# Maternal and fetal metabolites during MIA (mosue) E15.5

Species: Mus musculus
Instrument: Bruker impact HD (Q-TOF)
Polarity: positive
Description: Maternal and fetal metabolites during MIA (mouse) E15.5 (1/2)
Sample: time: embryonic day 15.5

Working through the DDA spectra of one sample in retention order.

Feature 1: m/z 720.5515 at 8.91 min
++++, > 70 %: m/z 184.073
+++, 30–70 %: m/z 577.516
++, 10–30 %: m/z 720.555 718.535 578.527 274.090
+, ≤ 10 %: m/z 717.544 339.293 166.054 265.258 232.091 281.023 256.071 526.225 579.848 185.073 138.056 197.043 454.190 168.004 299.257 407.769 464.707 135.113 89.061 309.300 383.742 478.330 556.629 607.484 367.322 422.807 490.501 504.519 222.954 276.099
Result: Level 3: PC 31:0 | C39H78NO8P | [M+H]+.
Peak assignments: 184.073 = C5H15NO4P+; 577.516 = C37H69O4+; 578.527 = C33H73NO4P+; 720.555 = C39H79NO8P+ precursor

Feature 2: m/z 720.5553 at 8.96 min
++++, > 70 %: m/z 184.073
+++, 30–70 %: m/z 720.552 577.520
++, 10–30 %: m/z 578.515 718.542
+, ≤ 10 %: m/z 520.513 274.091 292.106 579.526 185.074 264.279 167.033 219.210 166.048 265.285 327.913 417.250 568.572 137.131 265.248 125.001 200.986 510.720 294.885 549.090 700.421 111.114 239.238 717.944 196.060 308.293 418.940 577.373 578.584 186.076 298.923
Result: Level 3: PC 31:0 | C39H78NO8P | [M+H]+. Sum composition; the individual chains are not resolved.
Peak assignments: 167.033 = C8H7O4+; 184.073 = C5H15NO4P+; 577.520 = C37H69O4+; 578.515 = C36H68NO4+; 720.552 = C39H79NO8P+ precursor

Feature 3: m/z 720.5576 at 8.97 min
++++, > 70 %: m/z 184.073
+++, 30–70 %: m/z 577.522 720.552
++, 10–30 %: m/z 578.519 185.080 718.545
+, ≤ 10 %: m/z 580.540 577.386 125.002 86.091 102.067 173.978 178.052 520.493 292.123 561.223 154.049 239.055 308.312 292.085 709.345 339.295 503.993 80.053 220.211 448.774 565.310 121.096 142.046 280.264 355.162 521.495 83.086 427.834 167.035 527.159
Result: [M+H]+ of PC 31:0, C39H78NO8P.
Peak assignments: 184.073 = C5H15NO4P+; 185.080 = C9H13O4+

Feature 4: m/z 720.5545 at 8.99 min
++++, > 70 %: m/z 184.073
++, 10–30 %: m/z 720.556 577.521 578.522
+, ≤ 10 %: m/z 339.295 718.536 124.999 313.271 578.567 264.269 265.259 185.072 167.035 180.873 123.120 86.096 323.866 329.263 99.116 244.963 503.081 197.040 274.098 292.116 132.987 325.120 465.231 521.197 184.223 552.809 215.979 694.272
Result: PC 31:0, C39H78NO8P, [M+H]+; phosphatidylcholine by its class-specific fragments.
Peak assignments: 124.999 = C2H6O4P+; 184.073 = C5H15NO4P+; 313.271 = C19H37O3+; 720.556 = C39H79NO8P+ precursor

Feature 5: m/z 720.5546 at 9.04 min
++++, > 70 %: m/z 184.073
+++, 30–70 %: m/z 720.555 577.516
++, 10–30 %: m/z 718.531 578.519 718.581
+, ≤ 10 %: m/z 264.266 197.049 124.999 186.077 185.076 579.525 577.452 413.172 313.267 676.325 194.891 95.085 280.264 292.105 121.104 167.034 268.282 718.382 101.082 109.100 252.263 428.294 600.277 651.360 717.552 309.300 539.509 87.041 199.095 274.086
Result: Lipid: PC 31:0 (C39H78NO8P, [M+H]+). Sum composition; the individual chains are not resolved.
Peak assignments: 124.999 = C2H6O4P+; 184.073 = C5H15NO4P+; 577.516 = C37H69O4+; 720.555 = C39H79NO8P+ precursor

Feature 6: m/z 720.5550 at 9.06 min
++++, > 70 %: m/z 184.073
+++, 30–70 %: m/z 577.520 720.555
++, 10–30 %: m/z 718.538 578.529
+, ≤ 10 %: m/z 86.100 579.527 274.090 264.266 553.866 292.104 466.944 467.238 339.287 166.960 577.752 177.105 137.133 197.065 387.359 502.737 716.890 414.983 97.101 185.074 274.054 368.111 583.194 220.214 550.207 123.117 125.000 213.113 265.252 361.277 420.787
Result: Lipid: PC 31:0 (C39H78NO8P, [M+H]+).
Peak assignments: 184.073 = C5H15NO4P+; 577.520 = C37H69O4+; 720.555 = C39H79NO8P+ precursor

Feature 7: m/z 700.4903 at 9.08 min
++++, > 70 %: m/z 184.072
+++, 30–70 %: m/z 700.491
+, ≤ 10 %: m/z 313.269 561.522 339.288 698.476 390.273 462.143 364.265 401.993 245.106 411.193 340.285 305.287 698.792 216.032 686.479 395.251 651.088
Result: Fragments are those of a phosphatidylcholine. Mass fits PC 30:3, C38H70NO8P, as [M+H]+.
Peak assignments: 184.072 = C5H15NO4P+; 339.288 = C21H39O3+; 561.522 = C37H69O3+; 700.491 = C38H71NO8P+ precursor

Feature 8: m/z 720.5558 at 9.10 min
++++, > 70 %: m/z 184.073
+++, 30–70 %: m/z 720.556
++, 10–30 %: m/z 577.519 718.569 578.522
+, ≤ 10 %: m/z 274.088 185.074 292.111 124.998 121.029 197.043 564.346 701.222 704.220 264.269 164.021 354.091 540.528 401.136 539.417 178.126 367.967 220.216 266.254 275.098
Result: Fragments are those of a phosphatidylcholine. Mass fits PC 31:0, C39H78NO8P, as [M+H]+. Only the total of carbons and double bonds is known.
Peak assignments: 184.073 = C5H15NO4P+; 577.519 = C37H69O4+; 720.556 = C39H79NO8P+ precursor

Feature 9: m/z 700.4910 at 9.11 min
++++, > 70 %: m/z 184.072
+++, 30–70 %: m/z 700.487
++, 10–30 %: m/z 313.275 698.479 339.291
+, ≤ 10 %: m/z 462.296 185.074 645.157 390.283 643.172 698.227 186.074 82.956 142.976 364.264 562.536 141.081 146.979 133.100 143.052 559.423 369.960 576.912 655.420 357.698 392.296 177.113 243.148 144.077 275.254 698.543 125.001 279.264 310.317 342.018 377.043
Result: [M+H]+ of PC 30:3, C38H70NO8P.
Peak assignments: 184.072 = C5H15NO4P+; 313.275 = C22H35N+•; 339.291 = C24H37N+•; 462.296 = C23H45NO6P+; 700.487 = C38H71NO8P+ precursor

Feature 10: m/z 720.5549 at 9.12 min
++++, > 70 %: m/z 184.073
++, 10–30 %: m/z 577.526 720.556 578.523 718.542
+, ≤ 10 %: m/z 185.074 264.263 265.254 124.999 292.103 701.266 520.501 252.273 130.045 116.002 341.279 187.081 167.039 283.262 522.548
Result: Fragments are those of a phosphatidylcholine. Mass fits PC 31:0, C39H78NO8P, as [M+H]+.
Peak assignments: 124.999 = C2H6O4P+; 184.073 = C5H15NO4P+; 578.523 = C33H73NO4P+; 720.556 = C39H79NO8P+ precursor

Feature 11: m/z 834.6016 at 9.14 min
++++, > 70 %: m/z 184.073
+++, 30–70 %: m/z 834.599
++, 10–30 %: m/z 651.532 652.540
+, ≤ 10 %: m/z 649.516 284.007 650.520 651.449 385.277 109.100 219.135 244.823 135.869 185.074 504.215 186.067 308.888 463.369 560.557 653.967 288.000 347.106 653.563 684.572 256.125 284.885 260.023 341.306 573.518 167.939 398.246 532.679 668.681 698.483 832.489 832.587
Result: Lipid: PC 40:6 (C48H84NO8P, [M+H]+). Only the total of carbons and double bonds is known.
Peak assignments: 184.073 = C5H15NO4P+; 834.599 = C48H85NO8P+ precursor

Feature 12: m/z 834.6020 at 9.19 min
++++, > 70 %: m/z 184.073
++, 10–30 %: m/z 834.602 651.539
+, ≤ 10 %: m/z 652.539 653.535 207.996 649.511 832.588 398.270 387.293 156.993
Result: Lipid: PC 40:6 (C48H84NO8P, [M+H]+).
Peak assignments: 184.073 = C5H15NO4P+; 652.539 = C39H75NO4P+; 834.602 = C48H85NO8P+ precursor

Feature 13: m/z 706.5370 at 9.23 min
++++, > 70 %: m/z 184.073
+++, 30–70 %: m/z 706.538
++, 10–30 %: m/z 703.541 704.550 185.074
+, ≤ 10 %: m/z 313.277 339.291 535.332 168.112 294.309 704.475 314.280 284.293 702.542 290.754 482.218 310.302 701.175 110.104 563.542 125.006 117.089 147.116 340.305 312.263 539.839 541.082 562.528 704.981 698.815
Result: PC 30:0, C38H76NO8P, [M+H]+; phosphatidylcholine by its class-specific fragments.
Peak assignments: 184.073 = C5H15NO4P+; 706.538 = C38H77NO8P+ precursor

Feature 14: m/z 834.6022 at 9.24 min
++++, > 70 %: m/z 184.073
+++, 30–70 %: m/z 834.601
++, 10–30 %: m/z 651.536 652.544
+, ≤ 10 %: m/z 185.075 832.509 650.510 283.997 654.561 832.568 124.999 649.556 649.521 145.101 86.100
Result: phosphatidylcholine; PC 40:6; C48H84NO8P; [M+H]+.
Peak assignments: 184.073 = C5H15NO4P+; 652.544 = C46H70NO+; 834.601 = C48H85NO8P+ precursor

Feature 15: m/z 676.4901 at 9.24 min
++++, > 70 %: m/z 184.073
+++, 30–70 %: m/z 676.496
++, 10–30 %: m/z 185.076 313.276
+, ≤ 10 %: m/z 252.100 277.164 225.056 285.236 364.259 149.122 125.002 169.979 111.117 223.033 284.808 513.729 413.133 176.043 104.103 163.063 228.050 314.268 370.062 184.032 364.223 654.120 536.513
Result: Fragments are those of a phosphatidylcholine. Mass fits PC 28:1, C36H70NO8P, as [M+H]+.
Peak assignments: 184.073 = C5H15NO4P+; 313.276 = C22H35N+•; 676.496 = C36H71NO8P+ precursor

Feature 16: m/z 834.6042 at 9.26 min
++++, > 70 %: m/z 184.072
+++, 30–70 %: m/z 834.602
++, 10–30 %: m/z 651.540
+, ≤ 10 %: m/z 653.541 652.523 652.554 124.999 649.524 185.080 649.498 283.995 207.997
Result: phosphatidylcholine; PC 40:6; C48H84NO8P; [M+H]+.
Peak assignments: 184.072 = C5H15NO4P+; 834.602 = C48H85NO8P+ precursor

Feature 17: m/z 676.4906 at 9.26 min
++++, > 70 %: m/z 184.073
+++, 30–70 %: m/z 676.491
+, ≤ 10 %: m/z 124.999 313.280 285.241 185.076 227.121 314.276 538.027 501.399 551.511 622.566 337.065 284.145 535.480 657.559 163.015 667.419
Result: Fragments are those of a phosphatidylcholine. Mass fits PC 28:1, C36H70NO8P, as [M+H]+.
Peak assignments: 124.999 = C2H6O4P+; 184.073 = C5H15NO4P+; 285.241 = C17H33O3+; 676.491 = C36H71NO8P+ precursor

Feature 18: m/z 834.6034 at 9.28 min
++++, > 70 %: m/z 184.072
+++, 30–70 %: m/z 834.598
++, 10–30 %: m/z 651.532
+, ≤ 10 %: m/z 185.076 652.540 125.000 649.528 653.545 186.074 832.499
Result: Level 3: PC 40:6 | C48H84NO8P | [M+H]+.
Peak assignments: 125.000 = C2H6O4P+; 184.072 = C5H15NO4P+; 834.598 = C48H85NO8P+ precursor
